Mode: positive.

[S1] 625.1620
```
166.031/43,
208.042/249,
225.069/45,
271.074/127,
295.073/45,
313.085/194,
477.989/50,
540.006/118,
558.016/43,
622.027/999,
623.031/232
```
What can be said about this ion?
Unknown. Observed at 116 s.

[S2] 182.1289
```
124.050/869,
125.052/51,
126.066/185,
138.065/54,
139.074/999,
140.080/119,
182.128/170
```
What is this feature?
C9H16N3O+; most likely C9H15N3O as [M+H]+. No structure assigned. Confidence 0.98. Observed at 174 s.
Annotated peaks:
  124.050 C5H6N3O+ (C4H10 lost)
  126.066 C5H8N3O+ (C4H8 lost)
  138.065 C6H8N3O+ (C3H8 lost)
  139.074 C6H9N3O+•
  182.128 C9H16N3O+ precursor

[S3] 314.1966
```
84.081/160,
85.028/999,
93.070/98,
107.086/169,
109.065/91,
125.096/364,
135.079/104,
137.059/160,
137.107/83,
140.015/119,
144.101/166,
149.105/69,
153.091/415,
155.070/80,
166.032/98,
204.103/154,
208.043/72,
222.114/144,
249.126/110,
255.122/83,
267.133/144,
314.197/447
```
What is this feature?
Level 3: CAR 9:2;O | C16H27NO5 | [M+H]+. The places of the oxygens and of any double bond are not determined. Observed at 134 s.
Annotated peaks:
  84.081 C5H10N+
  85.028 C4H5O2+
  93.070 C7H9+
  107.086 C8H11+
  109.065 C7H9O+
  125.096 C8H13O+
  135.079 C9H11O+
  137.059 C8H9O2+
  144.101 C7H14NO2+
  153.091 C9H13O2+
  155.070 C8H11O3+
  255.122 C13H19O5+ (C3H9N lost)
  314.197 C16H28NO5+ precursor

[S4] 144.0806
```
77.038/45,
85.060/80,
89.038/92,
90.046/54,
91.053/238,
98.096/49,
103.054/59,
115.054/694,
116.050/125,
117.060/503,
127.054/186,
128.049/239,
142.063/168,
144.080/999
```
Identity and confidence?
Composition C10H10N+; not identified further. Likely class: Indoles and derivatives. Confidence 1.00. Observed at 86 s.
Annotated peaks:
  77.038 C6H5+ (C4H5N lost)
  89.038 C7H5+ (C3H5N lost)
  103.054 C8H7+ (C2H3N lost)
  115.054 C9H7+ (CH3N lost)
  127.054 C10H7+ (NH3 lost)
  128.049 C9H6N+ (CH4 lost)
  144.080 C10H10N+ precursor

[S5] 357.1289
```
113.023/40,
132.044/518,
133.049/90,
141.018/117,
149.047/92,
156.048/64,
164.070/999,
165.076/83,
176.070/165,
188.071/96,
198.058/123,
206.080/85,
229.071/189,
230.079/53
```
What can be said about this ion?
C15H21N2O8+; most likely C15H17NO8 as [M+NH4]+. No structure assigned. Confidence 0.95. Observed at 90 s.
Chance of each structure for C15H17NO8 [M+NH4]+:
  6-Hydroxy-5-methoxyindole glucuronide, COc1cc2cc[nH]c2cc1OC1OC(C(=O)O)C(O)C(O)C1O, p=10%
  5-Hydroxy-6-methoxyindole glucuronide, COc1cc2[nH]ccc2cc1OC1OC(C(=O)O)C(O)C(O)C1O, p=4%
  other, p=86%
Annotated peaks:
  113.023 C5H5O3+
  132.044 C8H6NO+
  141.018 C6H5O4+
  164.070 C9H10NO2+
  176.070 C10H10NO2+
  188.071 C11H10NO2+
  206.080 C11H12NO3+

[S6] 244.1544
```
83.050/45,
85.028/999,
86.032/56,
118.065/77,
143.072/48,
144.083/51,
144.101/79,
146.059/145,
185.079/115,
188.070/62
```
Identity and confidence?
CAR 5:1, C12H21NO4, [M+H]+; acylcarnitine by its class-specific fragments. Observed at 91 s.
Annotated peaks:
  83.050 C5H7O+
  85.028 C4H5O2+
  118.065 C8H8N+
  144.101 C7H14NO2+
  146.059 C9H8NO+ (C3H14O3 lost)

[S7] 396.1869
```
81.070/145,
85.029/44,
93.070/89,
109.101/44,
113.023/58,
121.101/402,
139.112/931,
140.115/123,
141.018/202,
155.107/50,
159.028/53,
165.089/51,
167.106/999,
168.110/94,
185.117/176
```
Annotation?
C16H30NO10+; most likely C16H26O10 as [M+NH4]+. No structure assigned. Confidence 0.99. Observed at 54 s.
Annotated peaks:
  81.070 C6H9+
  85.029 C4H5O2+
  93.070 C7H9+
  109.101 C8H13+
  113.023 C5H5O3+
  121.101 C9H13+
  139.112 C9H15O+
  141.018 C6H5O4+
  155.107 C9H15O2+
  159.028 C6H7O5+
  167.106 C10H15O2+
  185.117 C10H17O3+

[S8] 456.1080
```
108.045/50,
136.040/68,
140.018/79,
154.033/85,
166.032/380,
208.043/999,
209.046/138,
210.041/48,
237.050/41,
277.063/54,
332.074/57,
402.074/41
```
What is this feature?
No annotation. Observed at 87 s.

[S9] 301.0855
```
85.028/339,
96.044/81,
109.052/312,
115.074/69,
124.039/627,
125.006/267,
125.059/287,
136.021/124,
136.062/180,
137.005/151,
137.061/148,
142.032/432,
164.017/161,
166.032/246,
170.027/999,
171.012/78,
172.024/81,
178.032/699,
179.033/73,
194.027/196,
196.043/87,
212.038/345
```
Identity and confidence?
Composition C12H17N2O5S+; not identified further. Confidence 0.99. Observed at 77 s.
Annotated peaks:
  85.028 C4H5O2+
  96.044 C5H6NO+
  109.052 C6H7NO+•
  124.039 C6H6NO2+
  125.006 C6H5OS+
  125.059 C7H9O2+
  136.021 C7H6NS+
  136.062 C7H8N2O+•
  137.005 C7H5OS+
  142.032 C6H8NOS+
  164.017 C8H6NOS+
  166.032 C8H8NOS+
  170.027 C7H8NO2S+
  172.024 C6H6NO5+
  178.032 C9H8NOS+
  194.027 C9H8NO2S+
  212.038 C9H10NO3S+ (C3H7NO2 lost)

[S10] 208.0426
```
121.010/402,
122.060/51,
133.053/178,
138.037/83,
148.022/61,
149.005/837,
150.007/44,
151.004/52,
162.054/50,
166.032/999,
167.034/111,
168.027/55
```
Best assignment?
C10H10NO2S+; most likely C10H9NO2S as [M+H]+. No structure assigned. Confidence 0.98. Observed at 115 s.
Annotated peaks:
  121.010 C7H5S+ (C3H5NO2 lost)
  122.060 C7H8NO+ (C3H2OS lost)
  133.053 C8H7NO+•
  138.037 C7H8NS+ (C3H2O2 lost)
  148.022 C8H6NS+ (C2H4O2 lost)
  149.005 C8H5OS+ (C2H5NO lost)
  162.054 C9H8NO2+ (CH2S lost)
  166.032 C8H8NOS+ (C2H2O lost)

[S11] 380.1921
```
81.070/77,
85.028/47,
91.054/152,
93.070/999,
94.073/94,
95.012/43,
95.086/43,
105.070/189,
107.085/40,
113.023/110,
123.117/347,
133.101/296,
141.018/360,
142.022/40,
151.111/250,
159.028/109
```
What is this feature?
C16H30NO9+; most likely C16H26O9 as [M+NH4]+. No structure assigned. Confidence 0.96. Observed at 135 s.
Annotated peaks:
  81.070 C6H9+
  85.028 C4H5O2+
  91.054 C7H7+
  93.070 C7H9+
  95.012 C5H3O2+
  95.086 C7H11+
  105.070 C8H9+
  107.085 C8H11+
  113.023 C5H5O3+
  123.117 C9H15+
  133.101 C10H13+
  141.018 C6H5O4+
  151.111 C10H15O+
  159.028 C6H7O5+

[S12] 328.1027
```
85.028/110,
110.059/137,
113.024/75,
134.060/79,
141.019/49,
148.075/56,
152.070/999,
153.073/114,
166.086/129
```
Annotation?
Level 3: C14H17NO8 | [M+H]+ | Acetaminophen glucuronide or isomer | CC(=O)Nc1ccc(OC2OC(C(=O)O)C(O)C(O)C2O)cc1. Compound class: Organic oxygen compounds > Organooxygen compounds. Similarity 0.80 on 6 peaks. Observed at 155 s.
Annotated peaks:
  85.028 C4H5O2+
  110.059 C6H8NO+
  113.024 C5H5O3+
  141.019 C6H5O4+
  152.070 C8H10NO2+

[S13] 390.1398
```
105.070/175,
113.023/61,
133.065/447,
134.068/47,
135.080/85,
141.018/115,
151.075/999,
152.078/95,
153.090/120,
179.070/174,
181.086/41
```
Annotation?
C16H24NO10+; most likely C16H20O10 as [M+NH4]+. No structure assigned. Likely class: Organooxygen compounds. Confidence 0.97. Observed at 173 s.
Annotated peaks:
  105.070 C8H9+
  113.023 C5H5O3+
  133.065 C9H9O+
  135.080 C9H11O+
  141.018 C6H5O4+
  151.075 C9H11O2+
  153.090 C9H13O2+
  179.070 C10H11O3+
  181.086 C10H13O3+

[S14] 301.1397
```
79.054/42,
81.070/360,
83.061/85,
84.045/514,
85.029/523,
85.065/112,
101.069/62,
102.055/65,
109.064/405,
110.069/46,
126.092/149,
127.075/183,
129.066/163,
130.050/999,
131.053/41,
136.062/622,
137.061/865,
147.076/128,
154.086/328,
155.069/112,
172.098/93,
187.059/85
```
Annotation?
C13H21N2O6+; most likely C13H20N2O6 as [M+H]+. No structure assigned. Likely class: Carboxylic acids and derivatives. Confidence 0.91. Observed at 72 s.
Annotated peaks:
  79.054 C6H7+
  81.070 C6H9+
  84.045 C4H6NO+
  85.029 C4H5O2+
  85.065 C5H9O+
  102.055 C4H8NO2+
  109.064 C7H9O+
  126.092 C7H12NO+
  127.075 C7H11O2+
  129.066 C5H9N2O2+
  130.050 C5H8NO3+
  147.076 C5H11N2O3+
  154.086 C8H12NO2+
  155.069 C8H11O3+
  187.059 C8H11O5+

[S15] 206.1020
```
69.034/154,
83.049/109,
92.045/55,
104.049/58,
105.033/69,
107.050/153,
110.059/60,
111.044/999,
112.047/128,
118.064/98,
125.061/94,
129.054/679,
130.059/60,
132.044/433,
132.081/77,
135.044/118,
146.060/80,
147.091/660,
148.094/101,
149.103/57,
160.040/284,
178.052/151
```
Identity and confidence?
C8H16NO5+; most likely C8H12O5 as [M+NH4]+. No structure assigned. Confidence 0.93. Observed at 71 s.
Chance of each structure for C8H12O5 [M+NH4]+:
  2-[(2S,5R)-5-(carboxymethyl)oxolan-2-yl]acetic acid, O=C(O)CC1CCC(CC(=O)O)O1, p=14%
  other, p=86%
Annotated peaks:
  69.034 C4H5O+
  83.049 C5H7O+
  105.033 C7H5O+
  111.044 C6H7O2+ (C2H9NO3 lost)
  125.061 C7H9O2+ (CH7NO3 lost)
  129.054 C6H9O3+ (C2H7NO2 lost)
  135.044 C8H7O2+ (H9NO3 lost)

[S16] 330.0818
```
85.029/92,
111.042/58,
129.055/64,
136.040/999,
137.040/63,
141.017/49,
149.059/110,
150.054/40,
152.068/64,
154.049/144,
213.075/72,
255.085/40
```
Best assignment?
C13H16NO9+; most likely C13H15NO9 as [M+H]+. No structure assigned. Likely class: Organooxygen compounds. Confidence 0.95. Observed at 55 s.
Annotated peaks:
  85.029 C4H5O2+
  136.040 C7H6NO2+
  149.059 C9H9O2+
  154.049 C7H8NO3+
  213.075 C10H13O5+

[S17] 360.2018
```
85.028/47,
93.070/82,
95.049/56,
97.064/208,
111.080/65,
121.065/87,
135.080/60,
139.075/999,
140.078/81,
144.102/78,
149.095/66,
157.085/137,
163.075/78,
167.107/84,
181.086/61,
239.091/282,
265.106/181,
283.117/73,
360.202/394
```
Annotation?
Composition C17H30NO7+; not identified further. Likely class: Fatty Acyls. Confidence 0.97. Observed at 158 s.
Annotated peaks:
  85.028 C4H5O2+
  93.070 C7H9+
  95.049 C6H7O+
  97.064 C6H9O+
  111.080 C7H11O+
  121.065 C8H9O+
  135.080 C9H11O+
  139.075 C8H11O2+
  144.102 C7H14NO2+
  149.095 C10H13O+
  157.085 C8H13O3+
  163.075 C10H11O2+
  167.107 C10H15O2+
  181.086 C10H13O3+
  265.106 C14H17O5+ (C3H13NO2 lost)
  283.117 C14H19O6+ (C3H11NO lost)
  360.202 C17H30NO7+ precursor

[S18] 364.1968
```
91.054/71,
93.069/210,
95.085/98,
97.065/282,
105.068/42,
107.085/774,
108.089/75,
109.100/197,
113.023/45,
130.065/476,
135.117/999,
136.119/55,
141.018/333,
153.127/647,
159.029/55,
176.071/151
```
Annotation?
Composition C16H30NO8+; not identified further. Confidence 1.00. Observed at 175 s.
Annotated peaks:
  91.054 C7H7+
  93.069 C7H9+
  95.085 C7H11+
  97.065 C6H9O+
  107.085 C8H11+
  109.100 C8H13+
  113.023 C5H5O3+
  135.117 C10H15+
  141.018 C6H5O4+
  153.127 C10H17O+
  159.029 C6H7O5+
  176.071 C10H10NO2+

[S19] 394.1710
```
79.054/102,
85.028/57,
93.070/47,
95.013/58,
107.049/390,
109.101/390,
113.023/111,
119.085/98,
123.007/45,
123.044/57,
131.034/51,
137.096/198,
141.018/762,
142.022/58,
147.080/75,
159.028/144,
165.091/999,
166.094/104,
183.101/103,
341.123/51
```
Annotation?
C16H28NO10+; most likely C16H24O10 as [M+NH4]+. No structure assigned. Confidence 0.99. Observed at 138 s.
Annotated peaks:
  79.054 C6H7+
  85.028 C4H5O2+
  93.070 C7H9+
  95.013 C5H3O2+
  107.049 C7H7O+
  109.101 C8H13+
  113.023 C5H5O3+
  119.085 C9H11+
  123.044 C7H7O2+
  131.034 C5H7O4+
  137.096 C9H13O+
  141.018 C6H5O4+
  147.080 C10H11O+
  159.028 C6H7O5+
  165.091 C10H13O2+
  183.101 C10H15O3+
  341.123 C16H21O8+ (2 H2O + NH3 lost)

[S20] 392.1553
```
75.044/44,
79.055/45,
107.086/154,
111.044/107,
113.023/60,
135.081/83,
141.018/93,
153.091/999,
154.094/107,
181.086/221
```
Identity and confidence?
C16H26NO10+; most likely C16H22O10 as [M+NH4]+. No structure assigned. Confidence 0.99. Observed at 177 s.
Annotated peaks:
  75.044 C3H7O2+
  79.055 C6H7+
  107.086 C8H11+
  111.044 C6H7O2+
  113.023 C5H5O3+
  135.081 C9H11O+
  141.018 C6H5O4+
  153.091 C9H13O2+
  181.086 C10H13O3+

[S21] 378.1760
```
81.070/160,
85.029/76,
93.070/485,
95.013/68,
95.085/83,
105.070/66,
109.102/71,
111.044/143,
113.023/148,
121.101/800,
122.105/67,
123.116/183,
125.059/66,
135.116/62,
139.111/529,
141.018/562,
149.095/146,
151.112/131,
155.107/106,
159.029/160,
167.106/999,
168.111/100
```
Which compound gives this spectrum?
C16H28NO9+; most likely C16H24O9 as [M+NH4]+. No structure assigned. Confidence 0.97. Observed at 160 s.
Annotated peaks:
  81.070 C6H9+
  85.029 C4H5O2+
  93.070 C7H9+
  95.013 C5H3O2+
  95.085 C7H11+
  105.070 C8H9+
  109.102 C8H13+
  111.044 C6H7O2+
  113.023 C5H5O3+
  121.101 C9H13+
  123.116 C9H15+
  125.059 C7H9O2+
  135.116 C10H15+
  139.111 C9H15O+
  141.018 C6H5O4+
  149.095 C10H13O+
  151.112 C10H15O+
  155.107 C9H15O2+
  159.029 C6H7O5+
  167.106 C10H15O2+

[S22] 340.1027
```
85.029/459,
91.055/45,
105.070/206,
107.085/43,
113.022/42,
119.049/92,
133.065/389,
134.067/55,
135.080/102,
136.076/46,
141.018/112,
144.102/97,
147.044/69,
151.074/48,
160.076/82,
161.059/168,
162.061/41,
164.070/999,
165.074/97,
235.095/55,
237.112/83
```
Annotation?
C15H18NO8+; most likely C15H17NO8 as [M+H]+. No structure assigned. Likely class: Organooxygen compounds. Confidence 0.93. Observed at 167 s.
Annotated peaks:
  85.029 C4H5O2+
  105.070 C8H9+
  107.085 C8H11+
  113.022 C5H5O3+
  119.049 C8H7O+
  133.065 C9H9O+
  135.080 C9H11O+
  136.076 C8H10NO+
  141.018 C6H5O4+
  144.102 C7H14NO2+
  147.044 C9H7O2+
  160.076 C10H10NO+
  161.059 C10H9O2+
  164.070 C9H10NO2+
  237.112 C13H17O4+

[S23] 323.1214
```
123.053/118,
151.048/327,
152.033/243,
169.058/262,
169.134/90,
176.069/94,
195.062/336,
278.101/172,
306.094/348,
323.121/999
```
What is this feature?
C13H20N2NaO6+; most likely C13H20N2O6 as [M+Na]+. No structure assigned. Likely class: Carboxylic acids and derivatives. Confidence 0.97. Observed at 72 s.
Annotated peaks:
  123.053 C4H8N2NaO+
  151.048 C5H8N2NaO2+
  169.058 C5H10N2NaO3+
  169.134 C9H17N2O+
  306.094 C13H17NNaO6+ (NH3 lost)
  323.121 C13H20N2NaO6+ precursor

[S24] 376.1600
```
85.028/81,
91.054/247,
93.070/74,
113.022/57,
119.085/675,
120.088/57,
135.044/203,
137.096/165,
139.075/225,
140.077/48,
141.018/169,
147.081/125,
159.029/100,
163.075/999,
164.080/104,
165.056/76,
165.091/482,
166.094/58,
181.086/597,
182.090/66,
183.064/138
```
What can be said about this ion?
C16H26NO9+; most likely C16H22O9 as [M+NH4]+. No structure assigned. Confidence 0.96. Observed at 155 s.
Annotated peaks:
  85.028 C4H5O2+
  91.054 C7H7+
  93.070 C7H9+
  119.085 C9H11+
  135.044 C8H7O2+
  137.096 C9H13O+
  139.075 C8H11O2+
  141.018 C6H5O4+
  147.081 C10H11O+
  159.029 C6H7O5+
  163.075 C10H11O2+
  165.091 C10H13O2+
  181.086 C10H13O3+
  183.064 C9H11O4+

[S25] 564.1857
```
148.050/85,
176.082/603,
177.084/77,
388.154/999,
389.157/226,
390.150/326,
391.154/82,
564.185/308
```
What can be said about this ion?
C25H31ClN5O8+; most likely C25H30ClN5O8 as [M+H]+. No structure assigned. Likely class: Diazinanes. Confidence 0.98. Observed at 150 s.
Chance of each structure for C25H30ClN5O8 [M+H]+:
  O=C(O)C1OC(Oc2ccc(N3CCN(CCCn4nc5ccccn5c4=O)CC3)cc2Cl)C(O)C(O)C1O (in silico), p=21%
  other, p=79%
Annotated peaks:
  148.050 C7H6N3O+
  176.082 C9H10N3O+
  564.185 C25H31ClN5O8+ precursor

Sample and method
Organism or sample type: Homo sapiens
Mass spectrometer: maXis
Preparation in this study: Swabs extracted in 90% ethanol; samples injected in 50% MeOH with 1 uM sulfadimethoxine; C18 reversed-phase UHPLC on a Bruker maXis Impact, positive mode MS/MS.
Run details: method: C18 RP-UHPLC, positive, Bruker maXis Impact; material: urine; treatment: before probiotic supplement; clinical group: pregnant
Study: Seed - Probiotic Supplement During Pregnancy
MassIVE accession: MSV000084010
